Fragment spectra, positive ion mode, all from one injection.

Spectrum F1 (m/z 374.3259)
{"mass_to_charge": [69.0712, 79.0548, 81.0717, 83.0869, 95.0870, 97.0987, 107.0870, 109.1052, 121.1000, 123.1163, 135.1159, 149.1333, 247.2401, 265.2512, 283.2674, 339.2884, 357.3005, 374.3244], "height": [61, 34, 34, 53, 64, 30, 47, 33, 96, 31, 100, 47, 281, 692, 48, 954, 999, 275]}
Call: Ion formula C21H44NO4+; adduct and structure open. This ion alone may not settle the call. tR 181 s.

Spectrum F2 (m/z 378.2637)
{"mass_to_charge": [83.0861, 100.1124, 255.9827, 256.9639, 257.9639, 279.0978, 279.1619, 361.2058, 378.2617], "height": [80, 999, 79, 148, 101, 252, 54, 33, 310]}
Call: C22H36NO4+; most likely C22H35NO4 as [M+H]+. No structure assigned. tR 72 s.

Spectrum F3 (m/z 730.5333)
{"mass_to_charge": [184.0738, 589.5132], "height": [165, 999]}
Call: Ion formula C40H77NO8P+; adduct and structure open. tR 406 s.

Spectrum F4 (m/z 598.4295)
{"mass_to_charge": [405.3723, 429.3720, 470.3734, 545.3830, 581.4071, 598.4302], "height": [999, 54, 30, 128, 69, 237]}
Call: Peaks explained: 545.3830 C33H53O6+, 405.3723 C27H49O2+. C33H60NO8+; most likely C33H56O8 as [M+NH4]+. No structure assigned. tR 236 s.
Chance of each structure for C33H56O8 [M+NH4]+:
0.21 CCCCCCCCCCCCCCCCCCCCCc1cc(O)cc(OC2OC(C(=O)O)C(O)C(O)C2O)c1 (in silico)
0.79 not listed

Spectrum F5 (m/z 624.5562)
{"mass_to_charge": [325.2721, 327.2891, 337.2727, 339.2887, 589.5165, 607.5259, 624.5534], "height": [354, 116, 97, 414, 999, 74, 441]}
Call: [M+NH4]+ of DG 17:1_18:1, C38H70O5 (rule-based lipid annotation). tR 473 s.

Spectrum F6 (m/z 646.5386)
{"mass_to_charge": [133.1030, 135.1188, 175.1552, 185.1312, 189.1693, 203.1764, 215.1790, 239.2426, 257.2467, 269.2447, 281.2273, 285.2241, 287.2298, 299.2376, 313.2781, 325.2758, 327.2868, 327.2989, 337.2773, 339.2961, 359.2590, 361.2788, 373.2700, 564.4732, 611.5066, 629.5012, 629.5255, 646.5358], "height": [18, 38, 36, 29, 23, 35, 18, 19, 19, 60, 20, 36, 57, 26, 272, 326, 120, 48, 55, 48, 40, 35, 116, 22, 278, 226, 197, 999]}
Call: Formula only (level 4): ion C40H72NO5+; adduct uncertain. tR 447 s.

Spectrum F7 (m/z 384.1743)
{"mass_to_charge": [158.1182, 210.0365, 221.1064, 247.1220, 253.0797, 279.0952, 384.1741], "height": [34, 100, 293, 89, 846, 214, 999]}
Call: Peaks explained: 279.0952 C17H15N2S+, 253.0797 C15H13N2S+, 247.1220 C17H15N2+, 221.1064 C15H13N2+, 210.0365 C13H8NS+, 158.1182 C8H16NO2+. [M+H]+ of Quetiapine (C21H25N3O2S); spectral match. OCCOCCN1CCN(C2=Nc3ccccc3Sc3ccccc32)CC1. tR 38 s.

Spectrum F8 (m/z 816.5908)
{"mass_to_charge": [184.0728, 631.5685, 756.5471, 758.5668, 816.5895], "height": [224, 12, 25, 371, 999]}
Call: Lipid: PC O-40:8 (C48H82NO7P, [M+H]+). tR 398 s.

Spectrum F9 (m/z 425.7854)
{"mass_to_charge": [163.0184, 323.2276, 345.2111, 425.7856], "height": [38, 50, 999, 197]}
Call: No annotation. tR 429 s.

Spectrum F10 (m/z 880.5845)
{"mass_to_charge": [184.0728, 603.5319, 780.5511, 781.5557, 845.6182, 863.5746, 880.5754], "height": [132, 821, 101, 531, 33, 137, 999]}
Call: Level 4: C45H87NO13P+. tR 351 s.

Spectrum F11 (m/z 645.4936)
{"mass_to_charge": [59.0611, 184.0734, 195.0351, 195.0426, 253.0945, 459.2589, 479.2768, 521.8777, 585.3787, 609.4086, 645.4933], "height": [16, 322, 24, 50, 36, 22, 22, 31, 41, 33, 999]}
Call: [M+H]+ of SM 30:2;O2, C35H69N2O6P (rule-based lipid annotation). tR 228 s.

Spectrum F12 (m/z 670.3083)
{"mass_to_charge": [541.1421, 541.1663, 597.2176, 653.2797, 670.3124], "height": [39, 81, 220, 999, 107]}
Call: Formula only (level 4): ion C34H43ClF2N7O3+; adduct uncertain. tR 228 s.

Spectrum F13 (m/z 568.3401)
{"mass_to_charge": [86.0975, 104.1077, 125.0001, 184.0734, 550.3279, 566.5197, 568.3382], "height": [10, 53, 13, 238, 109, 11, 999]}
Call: Fragment formulas: 550.3279 C30H49NO6P+, 184.0734 C5H15NO4P+, 104.1077 C5H14NO+. LPC 22:6, C30H50NO7P, [M+H]+; lysophosphatidylcholine by its class-specific fragments. tR 80 s.

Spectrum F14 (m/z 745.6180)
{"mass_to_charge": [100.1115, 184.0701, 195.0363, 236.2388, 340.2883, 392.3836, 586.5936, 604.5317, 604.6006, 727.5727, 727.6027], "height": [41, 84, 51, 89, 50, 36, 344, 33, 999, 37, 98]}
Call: Ion formula C42H86N2O6P+; adduct and structure open. tR 474 s.

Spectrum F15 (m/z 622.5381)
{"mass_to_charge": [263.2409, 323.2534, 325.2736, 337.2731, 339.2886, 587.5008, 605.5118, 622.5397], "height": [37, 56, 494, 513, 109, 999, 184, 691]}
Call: Head-group and chain ions give diacylglycerol: DG 17:1_18:2, C38H68O5, [M+NH4]+. Double-bond positions are not determined. tR 449 s.

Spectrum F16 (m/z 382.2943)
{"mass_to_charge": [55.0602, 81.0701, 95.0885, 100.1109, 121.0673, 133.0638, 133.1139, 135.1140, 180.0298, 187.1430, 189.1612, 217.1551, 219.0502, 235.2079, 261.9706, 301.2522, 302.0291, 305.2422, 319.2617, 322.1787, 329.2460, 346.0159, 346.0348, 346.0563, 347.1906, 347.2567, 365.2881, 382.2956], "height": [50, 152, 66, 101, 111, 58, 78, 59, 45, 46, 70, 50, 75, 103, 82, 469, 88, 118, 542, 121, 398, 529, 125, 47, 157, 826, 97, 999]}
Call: Ion formula C22H40NO4+; adduct and structure open. tR 51 s.

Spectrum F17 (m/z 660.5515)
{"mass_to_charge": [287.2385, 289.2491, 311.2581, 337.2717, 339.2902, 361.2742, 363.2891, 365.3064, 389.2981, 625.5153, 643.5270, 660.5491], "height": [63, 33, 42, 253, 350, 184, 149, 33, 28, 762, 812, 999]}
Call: Main product ions: 643.5270 C41H71O5+, 339.2902 C21H39O3+. Level 3: DG 38:5 | C41H70O5 | [M+NH4]+. tR 455 s.

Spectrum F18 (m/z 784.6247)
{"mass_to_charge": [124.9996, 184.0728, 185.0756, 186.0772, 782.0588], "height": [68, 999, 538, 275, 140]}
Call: Assigned ions: 184.0728 C5H15NO4P+, 124.9996 C2H6O4P+. C45H87NO7P+; most likely C45H86NO7P as [M+H]+. No structure assigned. tR 376 s.

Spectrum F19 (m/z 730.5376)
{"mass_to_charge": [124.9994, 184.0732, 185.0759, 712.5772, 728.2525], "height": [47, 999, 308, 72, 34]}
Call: Main product ions: 184.0732 C5H15NO4P+, 124.9994 C2H6O4P+. [M+H]+ of PC 32:2, C40H76NO8P (rule-based lipid annotation). tR 366 s.

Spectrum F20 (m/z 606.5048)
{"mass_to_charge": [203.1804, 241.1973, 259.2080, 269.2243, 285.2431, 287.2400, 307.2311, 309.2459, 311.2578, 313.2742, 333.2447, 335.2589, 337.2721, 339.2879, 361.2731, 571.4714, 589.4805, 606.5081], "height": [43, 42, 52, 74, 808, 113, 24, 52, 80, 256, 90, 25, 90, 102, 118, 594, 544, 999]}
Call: diacylglycerol; DG 34:4; C37H64O5; [M+NH4]+. tR 421 s.

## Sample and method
Species: Homo sapiens
Run details: material: fasted plasma; clinical group: bipolar disorder (type I); method: positive mode QTOF
Project: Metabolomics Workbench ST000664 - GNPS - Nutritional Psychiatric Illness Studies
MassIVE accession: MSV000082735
